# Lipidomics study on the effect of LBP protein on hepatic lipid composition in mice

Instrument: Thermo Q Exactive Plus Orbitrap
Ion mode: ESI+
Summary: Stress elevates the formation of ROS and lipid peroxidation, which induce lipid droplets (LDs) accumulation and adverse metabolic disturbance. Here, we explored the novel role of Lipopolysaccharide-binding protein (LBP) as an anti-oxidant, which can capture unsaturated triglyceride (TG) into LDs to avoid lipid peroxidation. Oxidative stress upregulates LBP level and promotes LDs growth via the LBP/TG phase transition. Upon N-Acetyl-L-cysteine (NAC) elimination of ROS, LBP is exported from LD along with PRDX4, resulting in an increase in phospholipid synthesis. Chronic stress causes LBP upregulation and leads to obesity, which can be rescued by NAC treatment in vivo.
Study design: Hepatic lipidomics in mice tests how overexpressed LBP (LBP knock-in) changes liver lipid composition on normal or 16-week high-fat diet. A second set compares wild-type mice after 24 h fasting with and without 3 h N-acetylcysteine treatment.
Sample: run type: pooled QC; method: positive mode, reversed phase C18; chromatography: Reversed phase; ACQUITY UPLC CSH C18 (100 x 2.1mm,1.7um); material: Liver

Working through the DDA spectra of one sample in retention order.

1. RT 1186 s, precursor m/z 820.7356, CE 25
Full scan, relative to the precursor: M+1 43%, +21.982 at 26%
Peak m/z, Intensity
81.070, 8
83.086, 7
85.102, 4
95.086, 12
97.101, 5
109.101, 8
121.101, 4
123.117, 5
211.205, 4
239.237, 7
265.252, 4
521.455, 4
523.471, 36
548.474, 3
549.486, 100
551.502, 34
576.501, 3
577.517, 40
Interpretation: Tentative composition C51H98NO6+.
Peaks: 81.070 = C6H9+ | 83.086 = C6H11+ | 85.102 = C6H13+ | 95.086 = C7H11+ | 97.101 = C7H13+ | 109.101 = C8H13+ | 123.117 = C9H15+ | 211.205 = C14H27O+ | 239.237 = C16H31O+ | 521.455 = C33H61O4+ | 523.471 = C33H63O4+ | 549.486 = C35H65O4+ | 551.502 = C35H67O4+

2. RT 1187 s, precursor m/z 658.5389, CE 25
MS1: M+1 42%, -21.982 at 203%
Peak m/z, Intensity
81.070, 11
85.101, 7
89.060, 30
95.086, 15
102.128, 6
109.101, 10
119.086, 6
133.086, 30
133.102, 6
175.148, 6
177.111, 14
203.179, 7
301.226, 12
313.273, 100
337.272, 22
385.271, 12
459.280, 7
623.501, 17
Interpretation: Tentative composition C41H72NO5+.
Peaks: 81.070 = C6H9+ | 85.101 = C6H13+ | 95.086 = C7H11+ | 109.101 = C8H13+ | 119.086 = C9H11+ | 133.102 = C10H13+ | 175.148 = C13H19+ | 313.273 = C19H37O3+

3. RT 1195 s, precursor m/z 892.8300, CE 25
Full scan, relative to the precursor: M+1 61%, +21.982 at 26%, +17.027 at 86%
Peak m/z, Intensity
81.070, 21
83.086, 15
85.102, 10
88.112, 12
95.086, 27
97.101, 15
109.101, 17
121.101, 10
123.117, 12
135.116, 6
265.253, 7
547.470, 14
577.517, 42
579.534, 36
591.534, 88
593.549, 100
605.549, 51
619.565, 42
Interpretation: Ion formula C56H110NO6+; adduct and structure open.
Peaks: 81.070 = C6H9+ | 83.086 = C6H11+ | 85.102 = C6H13+ | 95.086 = C7H11+ | 97.101 = C7H13+ | 109.101 = C8H13+ | 121.101 = C9H13+ | 123.117 = C9H15+ | 135.116 = C10H15+ | 265.253 = C18H33O+ | 579.534 = C37H71O4+ | 591.534 = C38H71O4+ | 593.549 = C38H73O4+ | 605.549 = C39H73O4+ | 619.565 = C40H75O4+

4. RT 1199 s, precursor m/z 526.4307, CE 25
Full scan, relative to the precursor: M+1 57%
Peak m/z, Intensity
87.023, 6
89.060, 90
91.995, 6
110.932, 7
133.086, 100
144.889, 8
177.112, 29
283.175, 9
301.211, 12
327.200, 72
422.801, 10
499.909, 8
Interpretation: C27H60NO8+; most likely C27H56O8 as [M+NH4]+. No structure assigned.
Peaks: 283.175 = C12H27O7+
Possible structures for C27H56O8 [M+NH4]+ (probability): 0.19 CCCCCCCCCCCCCOCCOCCOCCOCCOCCOCCOCCO | 0.10 CCCCCCCCCCCC(C)OCCOCCOCCOCCOCCOCCOCCO (in silico) | 0.71 not listed

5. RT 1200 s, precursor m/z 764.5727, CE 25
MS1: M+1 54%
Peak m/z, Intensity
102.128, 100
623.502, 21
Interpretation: No annotation.

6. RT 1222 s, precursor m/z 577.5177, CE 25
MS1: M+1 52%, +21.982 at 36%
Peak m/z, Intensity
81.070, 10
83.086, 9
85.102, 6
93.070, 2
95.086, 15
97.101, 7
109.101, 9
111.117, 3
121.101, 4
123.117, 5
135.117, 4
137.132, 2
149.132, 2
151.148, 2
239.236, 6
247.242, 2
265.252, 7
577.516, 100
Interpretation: Not annotated.

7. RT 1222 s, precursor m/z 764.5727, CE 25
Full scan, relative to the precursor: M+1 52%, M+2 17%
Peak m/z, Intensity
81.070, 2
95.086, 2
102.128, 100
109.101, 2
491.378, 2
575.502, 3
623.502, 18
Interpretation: Not annotated.

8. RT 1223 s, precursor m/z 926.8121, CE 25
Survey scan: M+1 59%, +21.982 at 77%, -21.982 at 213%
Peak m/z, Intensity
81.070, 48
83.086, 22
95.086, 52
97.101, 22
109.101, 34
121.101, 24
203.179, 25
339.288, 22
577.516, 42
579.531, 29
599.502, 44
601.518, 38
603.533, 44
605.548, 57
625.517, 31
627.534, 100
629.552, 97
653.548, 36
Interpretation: Ion formula C57H109NNaO6+; adduct and structure open. This ion alone may not settle the call.
Peaks: 81.070 = C6H9+ | 83.086 = C6H11+ | 95.086 = C7H11+ | 97.101 = C7H13+ | 109.101 = C8H13+ | 121.101 = C9H13+ | 203.179 = C15H23+ | 339.288 = C19H40NaO3+ | 577.516 = C35H70NaO4+ | 579.531 = C35H72NaO4+ | 599.502 = C37H68NaO4+ | 605.548 = C37H74NaO4+ | 625.517 = C39H70NaO4+ | 627.534 = C39H72NaO4+ | 629.552 = C41H73O4+ | 653.548 = C41H74NaO4+

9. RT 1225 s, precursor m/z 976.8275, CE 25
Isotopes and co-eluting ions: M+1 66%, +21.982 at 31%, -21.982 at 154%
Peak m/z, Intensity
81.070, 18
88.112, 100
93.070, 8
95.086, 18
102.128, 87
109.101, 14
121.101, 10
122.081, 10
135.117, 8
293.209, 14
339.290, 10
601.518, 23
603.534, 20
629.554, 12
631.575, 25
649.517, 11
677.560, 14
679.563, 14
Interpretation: Ion formula C63H110NO6+; adduct and structure open.
Peaks: 81.070 = C6H9+ | 93.070 = C7H9+ | 95.086 = C7H11+ | 109.101 = C8H13+ | 121.101 = C9H13+ | 135.117 = C10H15+ | 339.290 = C21H39O3+ | 601.518 = C39H69O4+ | 603.534 = C39H71O4+ | 677.560 = C41H75NO6+•

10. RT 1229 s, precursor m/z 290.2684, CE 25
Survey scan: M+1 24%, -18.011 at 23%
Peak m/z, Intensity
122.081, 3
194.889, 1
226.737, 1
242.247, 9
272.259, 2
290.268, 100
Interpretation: Ion formula C16H36NO3+; adduct and structure open.
Peaks: 122.081 = C4H12NO3+ | 242.247 = C15H32NO+ loss of CH4O2 | 272.259 = C16H34NO2+ loss of H2O | 290.268 = precursor

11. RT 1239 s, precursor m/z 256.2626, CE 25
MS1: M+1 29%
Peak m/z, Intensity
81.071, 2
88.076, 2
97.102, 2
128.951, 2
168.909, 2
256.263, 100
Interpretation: Ion formula C16H34NO+; adduct and structure open.
Peaks: 81.071 = C6H9+ | 88.076 = C4H10NO+ | 97.102 = C7H13+ | 256.263 = precursor
Possible structures for C16H33NO [M+H]+ (probability): 0.32 Palmitamide, CCCCCCCCCCCCCCCC(N)=O | 0.68 not listed

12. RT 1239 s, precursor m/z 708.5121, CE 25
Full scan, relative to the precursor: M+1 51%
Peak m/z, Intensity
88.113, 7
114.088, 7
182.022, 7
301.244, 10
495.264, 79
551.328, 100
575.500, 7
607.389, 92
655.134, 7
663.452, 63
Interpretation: No confident match or formula.

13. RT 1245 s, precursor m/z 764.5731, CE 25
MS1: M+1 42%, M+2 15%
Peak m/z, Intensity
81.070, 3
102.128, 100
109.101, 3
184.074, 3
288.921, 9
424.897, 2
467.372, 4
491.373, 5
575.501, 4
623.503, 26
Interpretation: Unassigned.

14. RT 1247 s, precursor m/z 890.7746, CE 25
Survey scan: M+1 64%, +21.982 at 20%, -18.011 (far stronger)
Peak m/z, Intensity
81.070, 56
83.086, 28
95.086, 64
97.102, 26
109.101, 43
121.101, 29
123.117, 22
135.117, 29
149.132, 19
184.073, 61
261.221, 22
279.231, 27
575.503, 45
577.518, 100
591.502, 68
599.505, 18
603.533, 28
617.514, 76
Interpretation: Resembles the [M+NH4]+ spectrum of TG 52:3 (m/z 874.7858); the precursor differs by +O. (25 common, 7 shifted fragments) Likely C55H100O7, observed as [M+NH4]+. Treat the relationship as a lead only.
Peaks: 95.086 = C7H11+ | 97.102 = C7H13+ | 109.101 = C8H13+ | 121.101 = C9H13+ | 123.117 = C9H15+ | 135.117 = C10H15+ | 149.132 = C11H17+ | 261.221 = C18H29O+ | 279.231 = C18H31O2+ | 575.503 = C37H67O4+ | 577.518 = C37H69O4+ | 603.533 = C39H71O4+ | 617.514 = C39H69O5+

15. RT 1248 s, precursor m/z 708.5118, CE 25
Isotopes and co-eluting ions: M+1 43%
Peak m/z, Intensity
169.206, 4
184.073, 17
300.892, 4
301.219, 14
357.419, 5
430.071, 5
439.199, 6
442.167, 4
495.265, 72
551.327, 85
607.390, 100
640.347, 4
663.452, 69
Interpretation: No annotation.

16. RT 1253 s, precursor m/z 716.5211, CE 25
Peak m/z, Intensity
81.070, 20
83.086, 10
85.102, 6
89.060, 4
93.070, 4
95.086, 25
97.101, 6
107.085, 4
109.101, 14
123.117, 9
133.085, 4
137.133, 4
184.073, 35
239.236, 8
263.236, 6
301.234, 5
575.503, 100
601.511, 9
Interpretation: Ion formula C39H75NO8P+; adduct and structure open. Class: Glycerophospholipids.
Peaks: 81.070 = C6H9+ | 83.086 = C6H11+ | 85.102 = C6H13+ | 95.086 = C7H11+ | 97.101 = C7H13+ | 109.101 = C8H13+ | 123.117 = C9H15+ | 184.073 = C5H15NO4P+ | 575.503 = C37H67O4+

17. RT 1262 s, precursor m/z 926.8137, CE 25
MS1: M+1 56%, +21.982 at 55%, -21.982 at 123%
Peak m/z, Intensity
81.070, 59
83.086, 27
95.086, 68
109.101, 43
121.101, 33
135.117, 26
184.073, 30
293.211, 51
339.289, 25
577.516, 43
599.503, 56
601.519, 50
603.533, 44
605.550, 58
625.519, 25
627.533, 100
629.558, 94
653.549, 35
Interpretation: Ion formula C59H108NO6+; adduct and structure open. Class: Glycerolipids.
Peaks: 81.070 = C6H9+ | 83.086 = C6H11+ | 95.086 = C7H11+ | 109.101 = C8H13+ | 121.101 = C9H13+ | 135.117 = C10H15+ | 184.073 = C9H12O4+• | 293.211 = C18H29O3+ | 339.289 = C21H39O3+ | 599.503 = C39H67O4+ | 601.519 = C39H69O4+ | 603.533 = C39H71O4+ | 605.550 = C39H73O4+ | 625.519 = C41H69O4+ | 627.533 = C41H71O4+ | 653.549 = C43H73O4+

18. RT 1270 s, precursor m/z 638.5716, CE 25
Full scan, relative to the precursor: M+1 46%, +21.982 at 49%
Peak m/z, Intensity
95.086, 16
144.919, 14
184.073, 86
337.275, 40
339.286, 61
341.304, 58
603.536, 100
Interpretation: diacylglycerol; DG 18:0_18:2; C39H72O5; [M+NH4]+.
Peaks: 95.086 = C7H11+ | 337.275 = C21H37O3+ | 341.304 = C21H41O3+ | 603.536 = C39H71O4+ loss of H2O + NH3

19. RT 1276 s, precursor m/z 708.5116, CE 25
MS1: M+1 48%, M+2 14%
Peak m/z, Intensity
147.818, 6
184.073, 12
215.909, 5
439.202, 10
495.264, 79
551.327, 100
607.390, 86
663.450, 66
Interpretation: Not annotated.

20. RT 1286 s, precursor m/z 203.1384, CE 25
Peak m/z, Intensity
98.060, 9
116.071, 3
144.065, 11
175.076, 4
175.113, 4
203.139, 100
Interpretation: Ion formula C9H19N2O3+; adduct and structure open.
Peaks: 98.060 = C5H8NO+ | 116.071 = C5H10NO2+ loss of C4H9NO | 144.065 = C6H10NO3+ loss of C3H9N | 203.139 = precursor

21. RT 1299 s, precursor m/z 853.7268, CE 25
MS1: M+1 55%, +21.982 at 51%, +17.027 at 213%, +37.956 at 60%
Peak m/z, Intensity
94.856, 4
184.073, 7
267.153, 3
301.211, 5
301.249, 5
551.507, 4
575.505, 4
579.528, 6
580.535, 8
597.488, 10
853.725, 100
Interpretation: Unassigned.

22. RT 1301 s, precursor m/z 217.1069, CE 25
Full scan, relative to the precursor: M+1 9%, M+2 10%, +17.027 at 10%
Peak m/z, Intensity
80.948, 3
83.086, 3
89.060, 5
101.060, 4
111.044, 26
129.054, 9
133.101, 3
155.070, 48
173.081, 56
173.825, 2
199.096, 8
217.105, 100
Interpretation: Not annotated.

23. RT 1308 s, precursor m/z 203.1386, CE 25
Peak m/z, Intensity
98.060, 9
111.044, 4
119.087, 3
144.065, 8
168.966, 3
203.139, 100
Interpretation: Ion formula C9H19N2O3+; adduct and structure open.
Peaks: 98.060 = C5H8NO+ | 111.044 = C6H7O2+ loss of C3H12N2O | 144.065 = C6H10NO3+ loss of C3H9N | 203.139 = precursor

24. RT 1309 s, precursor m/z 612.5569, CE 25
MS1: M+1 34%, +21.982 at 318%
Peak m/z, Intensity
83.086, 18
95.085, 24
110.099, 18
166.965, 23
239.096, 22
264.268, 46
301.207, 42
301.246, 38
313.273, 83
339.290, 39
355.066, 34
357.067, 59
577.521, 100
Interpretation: Ion formula C37H74NO5+; adduct and structure open.
Peaks: 83.086 = C6H11+ | 95.085 = C7H11+ | 264.268 = C18H34N+ | 313.273 = C19H37O3+ | 339.290 = C21H39O3+ | 577.521 = C37H69O4+ loss of H2O + NH3

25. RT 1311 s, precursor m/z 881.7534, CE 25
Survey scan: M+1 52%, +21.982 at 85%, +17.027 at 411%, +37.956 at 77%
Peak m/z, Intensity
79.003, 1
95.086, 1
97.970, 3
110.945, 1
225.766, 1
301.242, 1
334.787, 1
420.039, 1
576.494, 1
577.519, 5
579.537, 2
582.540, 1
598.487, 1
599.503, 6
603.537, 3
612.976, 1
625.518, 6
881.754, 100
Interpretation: C55H102NaO6+; most likely C55H102O6 as [M+Na]+. No structure assigned.
Peaks: 79.003 = CH3O4+ | 95.086 = C7H11+ | 579.537 = C37H71O4+ | 582.540 = C40H70O2+• | 603.537 = C39H71O4+ | 625.518 = C39H70NaO4+ | 881.754 = precursor

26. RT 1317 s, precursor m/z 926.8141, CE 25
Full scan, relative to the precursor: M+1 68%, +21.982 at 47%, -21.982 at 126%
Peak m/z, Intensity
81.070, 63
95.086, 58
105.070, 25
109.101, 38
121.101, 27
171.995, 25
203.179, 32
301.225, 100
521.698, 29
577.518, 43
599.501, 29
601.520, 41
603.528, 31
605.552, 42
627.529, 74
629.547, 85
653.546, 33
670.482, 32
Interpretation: Ion formula C59H108NO6+; adduct and structure open. Class: Glycerolipids.
Peaks: 81.070 = C6H9+ | 95.086 = C7H11+ | 105.070 = C8H9+ | 109.101 = C8H13+ | 121.101 = C9H13+ | 203.179 = C15H23+ | 577.518 = C37H69O4+ | 601.520 = C39H69O4+ | 605.552 = C39H73O4+

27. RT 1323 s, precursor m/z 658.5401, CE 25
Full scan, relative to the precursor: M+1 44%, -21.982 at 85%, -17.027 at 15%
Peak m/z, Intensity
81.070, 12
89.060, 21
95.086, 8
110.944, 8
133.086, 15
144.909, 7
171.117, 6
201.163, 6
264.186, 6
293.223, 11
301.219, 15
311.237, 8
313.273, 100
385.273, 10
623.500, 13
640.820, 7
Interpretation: C41H72NO5+; most likely C41H68O5 as [M+NH4]+. No structure assigned.
Peaks: 81.070 = C6H9+ | 95.086 = C7H11+ | 171.117 = C13H15+ | 311.237 = C22H31O+ | 313.273 = C19H37O3+ | 385.273 = C25H37O3+

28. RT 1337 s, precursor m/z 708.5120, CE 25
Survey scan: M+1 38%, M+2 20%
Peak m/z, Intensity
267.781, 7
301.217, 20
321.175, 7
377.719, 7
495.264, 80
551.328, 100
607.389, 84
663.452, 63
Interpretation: Not annotated.

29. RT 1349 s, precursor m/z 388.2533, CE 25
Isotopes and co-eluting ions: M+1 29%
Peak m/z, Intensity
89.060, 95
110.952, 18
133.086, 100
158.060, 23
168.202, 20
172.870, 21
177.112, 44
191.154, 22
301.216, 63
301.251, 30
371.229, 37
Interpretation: Ion formula C16H38NO9+; adduct and structure open. Class: Organooxygen compounds.
Peaks: 89.060 = C4H9O2+ | 133.086 = C6H13O3+ | 158.060 = C10H8NO+ | 177.112 = C8H17O4+ | 371.229 = C16H35O9+ loss of NH3
